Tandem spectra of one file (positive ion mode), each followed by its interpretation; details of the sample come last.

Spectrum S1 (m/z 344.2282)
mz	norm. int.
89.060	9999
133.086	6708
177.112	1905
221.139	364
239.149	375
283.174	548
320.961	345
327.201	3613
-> Best structure, with high confidence: heptaethylene glycol, OCCOCCOCCOCCOCCOCCOCCO (C14H30O8, [M+NH4]+). Estimated probability 0.96. RT = 2.2 min.
Peak assignments: 327.201 C14H31O8+ (NH3 lost); 283.174 C12H27O7+ (C2H7NO lost); 177.112 C8H17O4+; 133.086 C6H13O3+; 89.060 C4H9O2+
Structure candidates for C14H30O8 [M+NH4]+, most likely first: heptaethylene glycol, OCCOCCOCCOCCOCCOCCOCCO, p=0.96; none of these, p=0.04

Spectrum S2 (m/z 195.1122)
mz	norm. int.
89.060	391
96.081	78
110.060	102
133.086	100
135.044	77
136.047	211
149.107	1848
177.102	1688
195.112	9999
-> C10H15N2O2+; most likely C10H14N2O2 as [M+H]+. No structure assigned. Estimated probability 0.90. RT = 0.6 min.
Peak assignments: 195.112 precursor; 177.102 C10H13N2O+ (H2O lost); 149.107 C9H13N2+ (CH2O2 lost); 135.044 C8H7O2+ (C2H8N2 lost); 110.060 C6H8NO+ (C4H7NO lost); 96.081 C6H10N+ (C4H5NO2 lost)
Structure candidates for C10H14N2O2 [M+H]+, most likely first: Cc1nc(C)c(CCC(=O)O)nc1C (in silico), p=0.14; none of these, p=0.86

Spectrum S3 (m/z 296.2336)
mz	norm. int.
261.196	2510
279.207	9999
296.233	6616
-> The ion is C16H30N3O2+. Estimated probability 0.94. RT = 2.4 min.
Peak assignments: 296.233 precursor; 279.207 C16H27N2O2+ (NH3 lost); 261.196 C16H25N2O+ (H2O + NH3 lost)

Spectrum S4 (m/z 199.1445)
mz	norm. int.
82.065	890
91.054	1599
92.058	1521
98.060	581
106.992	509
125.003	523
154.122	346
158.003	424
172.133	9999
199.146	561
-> The ion is C10H19N2O2+. Estimated probability 0.96. RT = 2.6 min.
Peak assignments: 199.146 precursor; 172.133 C9H18NO2+ (HCN lost); 98.060 C5H8NO+; 91.054 C7H7+; 82.065 C5H8N+

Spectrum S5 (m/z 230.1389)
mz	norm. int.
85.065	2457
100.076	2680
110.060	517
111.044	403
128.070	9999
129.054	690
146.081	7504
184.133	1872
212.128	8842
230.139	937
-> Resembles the [M+H]+ spectrum of Alaremycin 2 (CC(=O)NC(C)C(=O)CCC(=O)O, m/z 188.0917); the precursor differs by +C3H6. So [M+H]+ of C11H19NO4. Treat the relationship as a lead only. RT = 2.4 min.
Peak assignments: 230.139 precursor; 212.128 C11H18NO3+ (H2O lost); 184.133 C10H18NO2+ (CH2O2 lost); 146.081 C6H12NO3+ (C5H8O lost); 129.054 C6H9O3+; 128.070 C6H10NO2+; 111.044 C6H7O2+; 110.060 C6H8NO+; 100.076 C5H10NO+; 85.065 C5H9O+

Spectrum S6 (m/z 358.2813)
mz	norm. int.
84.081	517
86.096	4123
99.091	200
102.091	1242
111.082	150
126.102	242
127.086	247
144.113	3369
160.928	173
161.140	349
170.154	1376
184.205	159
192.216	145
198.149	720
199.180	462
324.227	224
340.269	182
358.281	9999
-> C17H36N5O3+; most likely C17H35N5O3 as [M+H]+. No structure assigned. Estimated probability 0.95. RT = 2.6 min.
Peak assignments: 358.281 precursor; 340.269 C17H34N5O2+ (H2O lost); 199.180 C11H23N2O+; 198.149 C11H20NO2+; 170.154 C10H20NO+; 161.140 C6H17N4O+; 144.113 C6H14N3O+; 127.086 C6H11N2O+; 126.102 C6H12N3+; 102.091 C5H12NO+; 99.091 C5H11N2+; 86.096 C5H12N+; 84.081 C5H10N+
Structure candidates for C17H35N5O3 [M+H]+, most likely first: CC(C)CC(=O)NC(CC(C)C)C(=O)NC(CO)CCCNC(=N)N (in silico), p=0.13; CCC(C)C(NC(=O)CC(C)C)C(=O)NC(CO)CCCNC(=N)N (in silico), p=0.03; none of these, p=0.84

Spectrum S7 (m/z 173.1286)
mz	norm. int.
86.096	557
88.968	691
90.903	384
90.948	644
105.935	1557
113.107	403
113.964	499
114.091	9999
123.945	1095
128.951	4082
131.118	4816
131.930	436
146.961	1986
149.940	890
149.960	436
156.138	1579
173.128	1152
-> Putatively N-(4-acetamidobutyl)acetamide (C8H16N2O2, [M+H]+): CC(=O)NCCCCNC(C)=O. RT = 0.5 min.
Peak assignments: 173.128 precursor; 131.118 C6H15N2O+ (C2H2O lost); 114.091 C6H12NO+ (C2H5NO lost); 113.107 C6H13N2+ (C2H4O2 lost); 86.096 C5H12N+ (C3H5NO2 lost)

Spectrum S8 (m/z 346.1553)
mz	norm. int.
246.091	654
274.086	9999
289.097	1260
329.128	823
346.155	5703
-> C21H20N3O2+; most likely C21H19N3O2 as [M+H]+. No structure assigned. Estimated probability 0.72. RT = 2.4 min.
Peak assignments: 346.155 precursor; 329.128 C21H17N2O2+ (NH3 lost); 289.097 C18H13N2O2+ (C3H7N lost); 274.086 C18H12NO2+ (C3H8N2 lost); 246.091 C17H12NO+

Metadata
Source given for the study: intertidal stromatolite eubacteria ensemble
MS platform: Q Exactive
Preparation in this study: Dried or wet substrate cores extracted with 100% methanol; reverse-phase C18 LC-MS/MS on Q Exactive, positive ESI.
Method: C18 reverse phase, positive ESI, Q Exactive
Setting: Lower of pool
Core depth: bottom
Extract: methanol (100%)
Time: day 2
Material: stromatolite substrate core
Project: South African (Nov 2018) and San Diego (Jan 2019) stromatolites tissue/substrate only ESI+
